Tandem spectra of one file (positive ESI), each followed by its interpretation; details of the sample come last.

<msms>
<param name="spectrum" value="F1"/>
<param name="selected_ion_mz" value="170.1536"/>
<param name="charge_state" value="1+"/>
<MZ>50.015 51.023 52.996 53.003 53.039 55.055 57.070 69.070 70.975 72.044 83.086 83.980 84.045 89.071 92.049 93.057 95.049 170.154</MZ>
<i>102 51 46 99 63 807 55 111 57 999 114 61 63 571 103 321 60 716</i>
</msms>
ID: Composition C10H20NO+; not identified further. Estimated probability 1.00. RT = 838 s.
Peak formulas, by exact mass: 170.154: C10H20NO+ (precursor); 84.045: C4H6NO+; 83.086: C6H11+; 72.044: C3H6NO+; 69.070: C5H9+; 57.070: C4H9+; 55.055: C4H7+; 53.039: C4H5+; 53.003: C3HO+; 51.023: C4H3+; 50.015: C4H2+•

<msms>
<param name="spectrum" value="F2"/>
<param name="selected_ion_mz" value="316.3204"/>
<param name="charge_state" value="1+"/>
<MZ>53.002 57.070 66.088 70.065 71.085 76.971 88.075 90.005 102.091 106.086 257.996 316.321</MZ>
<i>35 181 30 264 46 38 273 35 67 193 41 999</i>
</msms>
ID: Composition C19H42NO2+; not identified further. Estimated probability 1.00. RT = 823 s.
Peak formulas, by exact mass: 316.321: C19H42NO2+ (precursor); 71.085: C5H11+; 57.070: C4H9+

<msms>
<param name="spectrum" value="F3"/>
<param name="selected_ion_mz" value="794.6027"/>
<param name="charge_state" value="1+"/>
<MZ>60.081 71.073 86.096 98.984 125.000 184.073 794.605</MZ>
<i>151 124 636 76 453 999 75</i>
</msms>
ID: Level 3: PC O-38:5 | C46H84NO7P | [M+H]+. RT = 835 s.
Peak formulas, by exact mass: 794.605: C46H85NO7P+ (precursor); 184.073: C5H15NO4P+; 125.000: C2H6O4P+; 98.984: H4O4P+; 86.096: C5H12N+; 60.081: C3H10N+

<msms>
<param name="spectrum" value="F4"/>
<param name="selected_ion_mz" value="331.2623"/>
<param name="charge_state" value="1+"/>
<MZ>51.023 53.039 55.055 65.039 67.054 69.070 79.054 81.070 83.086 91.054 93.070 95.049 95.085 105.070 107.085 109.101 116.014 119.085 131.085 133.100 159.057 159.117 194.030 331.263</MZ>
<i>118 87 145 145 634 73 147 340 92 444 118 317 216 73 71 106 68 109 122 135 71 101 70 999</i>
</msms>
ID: Composition C22H35O2+; not identified further. Estimated probability 1.00. RT = 838 s.
Peak formulas, by exact mass: 331.263: C22H35O2+ (precursor); 159.117: C12H15+; 133.100: C10H13+; 131.085: C10H11+; 119.085: C9H11+; 109.101: C8H13+; 107.085: C8H11+; 105.070: C8H9+; 95.085: C7H11+; 95.049: C6H7O+; 93.070: C7H9+; 91.054: C7H7+; 83.086: C6H11+; 81.070: C6H9+; 79.054: C6H7+; 69.070: C5H9+; 67.054: C5H7+; 65.039: C5H5+; 55.055: C4H7+; 53.039: C4H5+; 51.023: C4H3+

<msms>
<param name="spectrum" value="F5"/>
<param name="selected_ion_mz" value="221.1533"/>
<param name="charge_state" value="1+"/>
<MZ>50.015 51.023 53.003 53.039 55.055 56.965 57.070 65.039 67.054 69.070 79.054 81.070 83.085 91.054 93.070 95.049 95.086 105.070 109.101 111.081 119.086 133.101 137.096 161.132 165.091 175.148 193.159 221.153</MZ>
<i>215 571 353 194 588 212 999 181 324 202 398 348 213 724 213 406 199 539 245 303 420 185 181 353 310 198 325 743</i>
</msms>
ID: Composition C14H21O2+; not identified further. Estimated probability 0.99. RT = 828 s.
Candidates for C14H20O2 [M+H]+, with the chance of each: 2,6-Di-tert-butyl-1,4-benzoquinone, CC(C)(C)C1=CC(=O)C=C(C(C)(C)C)C1=O 14%; none of these 86%
Peak formulas, by exact mass: 221.153: C14H21O2+ (precursor); 193.159: C13H21O+; 175.148: C13H19+; 165.091: C10H13O2+; 161.132: C12H17+; 137.096: C9H13O+; 133.101: C10H13+; 119.086: C9H11+; 111.081: C7H11O+; 109.101: C8H13+; 105.070: C8H9+; 95.086: C7H11+; 95.049: C6H7O+; 93.070: C7H9+; 91.054: C7H7+; 83.085: C6H11+; 81.070: C6H9+; 79.054: C6H7+; 69.070: C5H9+; 67.054: C5H7+; 65.039: C5H5+; 57.070: C4H9+; 55.055: C4H7+; 53.039: C4H5+; 53.003: C3HO+; 51.023: C4H3+; 50.015: C4H2+•

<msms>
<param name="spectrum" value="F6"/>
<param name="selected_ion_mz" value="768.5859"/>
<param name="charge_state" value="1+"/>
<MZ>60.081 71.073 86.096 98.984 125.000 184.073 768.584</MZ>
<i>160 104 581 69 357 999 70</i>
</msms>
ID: ether phosphatidylcholine; PC O-36:4; C44H82NO7P; [M+H]+. RT = 835 s.
Peak formulas, by exact mass: 768.584: C44H83NO7P+ (precursor); 184.073: C5H15NO4P+; 125.000: C2H6O4P+; 98.984: H4O4P+; 86.096: C5H12N+; 60.081: C3H10N+

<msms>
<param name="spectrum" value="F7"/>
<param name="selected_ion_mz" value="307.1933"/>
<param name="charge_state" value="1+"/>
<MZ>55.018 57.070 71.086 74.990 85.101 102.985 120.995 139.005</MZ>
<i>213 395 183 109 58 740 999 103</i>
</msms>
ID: Likely formula C15H30O4S ([M+H]+, ion C15H31O4S+). Estimated probability 0.99. RT = 838 s.
Candidates for C15H30O4S [M+H]+, with the chance of each: 3-dodecylsulfonylpropanoic acid, CCCCCCCCCCCCS(=O)(=O)CCC(=O)O 16%; none of these 84%
Peak formulas, by exact mass: 139.005: C3H7O4S+; 120.995: C3H5O3S+; 102.985: C3H3O2S+; 85.101: C6H13+; 74.990: C2H3OS+; 71.086: C5H11+; 57.070: C4H9+; 55.018: C3H3O+

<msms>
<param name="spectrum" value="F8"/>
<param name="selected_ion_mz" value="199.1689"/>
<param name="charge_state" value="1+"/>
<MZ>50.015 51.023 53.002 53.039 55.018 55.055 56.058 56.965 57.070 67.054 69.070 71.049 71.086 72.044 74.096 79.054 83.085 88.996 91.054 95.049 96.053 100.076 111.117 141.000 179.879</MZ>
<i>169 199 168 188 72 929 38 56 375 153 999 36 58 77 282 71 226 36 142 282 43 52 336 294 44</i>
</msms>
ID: Likely formula C12H22O2 ([M+H]+, ion C12H23O2+). Estimated probability 0.97. RT = 836 s.
Candidates for C12H22O2 [M+H]+, with the chance of each: Citronellyloxyacetaldehyde, CC(C)=CCCC(C)CCOCC=O 20%; Citronellyl acetate, CC(=O)OCCC(C)CCC=C(C)C 9%; none of these 71%
Peak formulas, by exact mass: 111.117: C8H15+; 95.049: C6H7O+; 91.054: C7H7+; 83.085: C6H11+; 79.054: C6H7+; 71.086: C5H11+; 69.070: C5H9+; 67.054: C5H7+; 57.070: C4H9+; 55.055: C4H7+; 55.018: C3H3O+; 53.039: C4H5+; 53.002: C3HO+; 51.023: C4H3+; 50.015: C4H2+•

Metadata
Source: Homo sapiens
Acquired on: Q Exactive
Run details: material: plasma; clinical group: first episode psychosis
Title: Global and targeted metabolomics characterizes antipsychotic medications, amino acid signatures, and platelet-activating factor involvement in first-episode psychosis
